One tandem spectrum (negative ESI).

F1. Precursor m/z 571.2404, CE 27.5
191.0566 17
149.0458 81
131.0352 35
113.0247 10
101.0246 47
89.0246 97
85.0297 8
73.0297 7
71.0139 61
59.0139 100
Composition C27H39O13-; not identified further. Estimated probability 0.96.
Fragment ions: 191.0566 C7H11O6-; 149.0458 C5H9O5-; 131.0352 C5H7O4-; 113.0247 C5H5O3-; 101.0246 C4H5O3-; 89.0246 C3H5O3-; 85.0297 C4H5O2-; 73.0297 C3H5O2-; 71.0139 C3H3O2-; 59.0139 C2H3O2-

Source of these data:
Organism listed for the study: Platycodon grandiflorus
Acquired on: Q Exactive
Dataset: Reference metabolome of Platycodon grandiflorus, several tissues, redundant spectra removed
